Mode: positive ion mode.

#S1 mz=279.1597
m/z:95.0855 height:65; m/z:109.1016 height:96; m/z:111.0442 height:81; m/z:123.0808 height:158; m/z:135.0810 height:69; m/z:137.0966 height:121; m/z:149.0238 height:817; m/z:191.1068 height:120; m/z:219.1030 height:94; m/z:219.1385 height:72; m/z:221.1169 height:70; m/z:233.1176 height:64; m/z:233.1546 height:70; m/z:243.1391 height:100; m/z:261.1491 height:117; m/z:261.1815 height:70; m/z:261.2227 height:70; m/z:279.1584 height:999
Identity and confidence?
Composition C16H23O4+; not identified further. Estimated probability 1.00. tR 90 s.
Fragment ions: 279.1584 C16H23O4+ precursor; 261.1491 C16H21O3+; 243.1391 C16H19O2+; 233.1546 C15H21O2+; 233.1176 C14H17O3+; 221.1169 C13H17O3+; 219.1385 C14H19O2+; 219.1030 C13H15O3+; 191.1068 C12H15O2+; 149.0238 C8H5O3+; 137.0966 C9H13O+; 135.0810 C9H11O+; 123.0808 C8H11O+; 111.0442 C6H7O2+; 109.1016 C8H13+; 95.0855 C7H11+

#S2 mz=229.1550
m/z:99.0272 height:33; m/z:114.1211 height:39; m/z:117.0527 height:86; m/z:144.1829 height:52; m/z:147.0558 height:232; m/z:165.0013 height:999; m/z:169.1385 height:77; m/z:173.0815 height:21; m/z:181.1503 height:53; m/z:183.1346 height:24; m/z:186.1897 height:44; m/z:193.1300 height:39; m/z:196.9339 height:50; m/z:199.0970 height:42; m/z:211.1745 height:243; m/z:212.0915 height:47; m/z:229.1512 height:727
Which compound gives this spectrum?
Unassigned. tR 146 s.

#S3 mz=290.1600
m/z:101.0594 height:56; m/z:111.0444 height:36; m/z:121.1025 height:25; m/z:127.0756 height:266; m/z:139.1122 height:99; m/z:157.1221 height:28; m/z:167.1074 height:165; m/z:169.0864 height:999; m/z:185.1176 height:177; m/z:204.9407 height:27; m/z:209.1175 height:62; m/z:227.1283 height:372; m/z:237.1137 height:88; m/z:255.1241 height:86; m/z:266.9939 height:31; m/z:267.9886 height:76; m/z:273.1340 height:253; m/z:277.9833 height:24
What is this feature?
Composition C13H24NO6+; not identified further. Estimated probability 0.99. tR 106 s.
Fragment ions: 273.1340 C13H21O6+; 255.1241 C13H19O5+; 227.1283 C12H19O4+; 209.1175 C12H17O3+; 185.1176 C10H17O3+; 169.0864 C9H13O3+; 167.1074 C10H15O2+; 139.1122 C9H15O+; 127.0756 C7H11O2+; 101.0594 C5H9O2+

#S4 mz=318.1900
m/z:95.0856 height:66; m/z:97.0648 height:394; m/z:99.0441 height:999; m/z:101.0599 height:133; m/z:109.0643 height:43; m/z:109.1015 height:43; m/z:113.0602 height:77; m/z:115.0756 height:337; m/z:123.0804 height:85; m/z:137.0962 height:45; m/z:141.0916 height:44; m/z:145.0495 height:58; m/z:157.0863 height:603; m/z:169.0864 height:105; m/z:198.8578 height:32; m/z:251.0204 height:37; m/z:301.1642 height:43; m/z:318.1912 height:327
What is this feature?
Ion C15H28NO6+, likely [M+NH4]+ of C15H24O6; structure open. Estimated probability 0.93. tR 97 s.
Fragment ions: 318.1912 C15H28NO6+ precursor; 301.1642 C15H25O6+; 169.0864 C9H13O3+; 157.0863 C8H13O3+; 145.0495 C6H9O4+; 141.0916 C8H13O2+; 137.0962 C9H13O+; 123.0804 C8H11O+; 115.0756 C6H11O2+; 113.0602 C6H9O2+; 109.1015 C8H13+; 109.0643 C7H9O+; 101.0599 C5H9O2+; 99.0441 C5H7O2+; 97.0648 C6H9O+; 95.0856 C7H11+

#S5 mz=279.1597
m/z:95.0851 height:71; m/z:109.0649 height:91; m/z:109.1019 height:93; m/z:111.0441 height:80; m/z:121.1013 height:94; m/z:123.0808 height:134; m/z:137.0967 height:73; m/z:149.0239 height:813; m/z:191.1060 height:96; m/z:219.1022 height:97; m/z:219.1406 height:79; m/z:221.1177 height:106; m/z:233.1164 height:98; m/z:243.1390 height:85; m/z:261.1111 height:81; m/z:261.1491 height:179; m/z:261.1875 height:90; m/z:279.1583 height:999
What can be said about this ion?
Ion C16H23O4+, likely [M+H]+ of C16H22O4; structure open. Estimated probability 0.92. tR 101 s.
Fragment ions: 279.1583 C16H23O4+ precursor; 261.1491 C16H21O3+; 243.1390 C16H19O2+; 221.1177 C13H17O3+; 219.1022 C13H15O3+; 149.0239 C8H5O3+; 137.0967 C9H13O+; 123.0808 C8H11O+; 121.1013 C9H13+; 111.0441 C6H7O2+; 109.1019 C8H13+; 109.0649 C7H9O+; 95.0851 C7H11+

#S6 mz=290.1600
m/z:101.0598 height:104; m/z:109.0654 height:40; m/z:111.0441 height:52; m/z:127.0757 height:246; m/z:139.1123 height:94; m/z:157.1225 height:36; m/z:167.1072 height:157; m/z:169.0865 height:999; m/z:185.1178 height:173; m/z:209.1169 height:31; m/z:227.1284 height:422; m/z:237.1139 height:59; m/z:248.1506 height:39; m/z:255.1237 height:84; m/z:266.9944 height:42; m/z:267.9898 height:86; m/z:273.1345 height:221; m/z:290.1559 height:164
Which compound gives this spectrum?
Composition C13H24NO6+; not identified further. Estimated probability 0.99. tR 123 s.
Fragment ions: 273.1345 C13H21O6+; 255.1237 C13H19O5+; 227.1284 C12H19O4+; 185.1178 C10H17O3+; 169.0865 C9H13O3+; 167.1072 C10H15O2+; 139.1123 C9H15O+; 127.0757 C7H11O2+; 111.0441 C6H7O2+; 109.0654 C7H9O+; 101.0598 C5H9O2+

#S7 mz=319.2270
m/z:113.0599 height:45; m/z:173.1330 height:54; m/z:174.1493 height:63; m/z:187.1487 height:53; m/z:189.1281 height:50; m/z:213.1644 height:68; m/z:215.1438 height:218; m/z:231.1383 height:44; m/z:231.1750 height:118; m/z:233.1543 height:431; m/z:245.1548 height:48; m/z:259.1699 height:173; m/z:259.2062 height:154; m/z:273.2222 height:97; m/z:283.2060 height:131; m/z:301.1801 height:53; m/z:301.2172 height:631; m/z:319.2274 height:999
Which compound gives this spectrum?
Composition C20H31O3+; not identified further. Estimated probability 1.00. tR 197 s.
Fragment ions: 319.2274 C20H31O3+ precursor; 301.2172 C20H29O2+; 283.2060 C20H27O+; 273.2222 C19H29O+; 259.2062 C18H27O+; 259.1699 C17H23O2+; 245.1548 C16H21O2+; 233.1543 C15H21O2+; 231.1750 C16H23O+; 231.1383 C15H19O2+; 215.1438 C15H19O+; 213.1644 C16H21+; 189.1281 C13H17O+; 187.1487 C14H19+; 173.1330 C13H17+; 113.0599 C6H9O2+

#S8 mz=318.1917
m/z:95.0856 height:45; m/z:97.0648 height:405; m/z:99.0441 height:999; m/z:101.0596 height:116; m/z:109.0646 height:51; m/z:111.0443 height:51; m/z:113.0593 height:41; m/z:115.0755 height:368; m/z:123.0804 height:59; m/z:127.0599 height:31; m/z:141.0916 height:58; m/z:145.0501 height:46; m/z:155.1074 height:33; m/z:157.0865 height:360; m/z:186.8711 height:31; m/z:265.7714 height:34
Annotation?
Ion C15H28NO6+, likely [M+NH4]+ of C15H24O6; structure open. Estimated probability 0.93. tR 120 s.
Fragment ions: 157.0865 C8H13O3+; 145.0501 C6H9O4+; 141.0916 C8H13O2+; 123.0804 C8H11O+; 115.0755 C6H11O2+; 113.0593 C6H9O2+; 111.0443 C6H7O2+; 109.0646 C7H9O+; 101.0596 C5H9O2+; 99.0441 C5H7O2+; 97.0648 C6H9O+; 95.0856 C7H11+

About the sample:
Organism or sample type: Homo sapiens
Acquired on: LTQ Velos ETD
Material: cerebrospinal fluid
Method: lipidomics LC-MS/MS positive mode
Clinical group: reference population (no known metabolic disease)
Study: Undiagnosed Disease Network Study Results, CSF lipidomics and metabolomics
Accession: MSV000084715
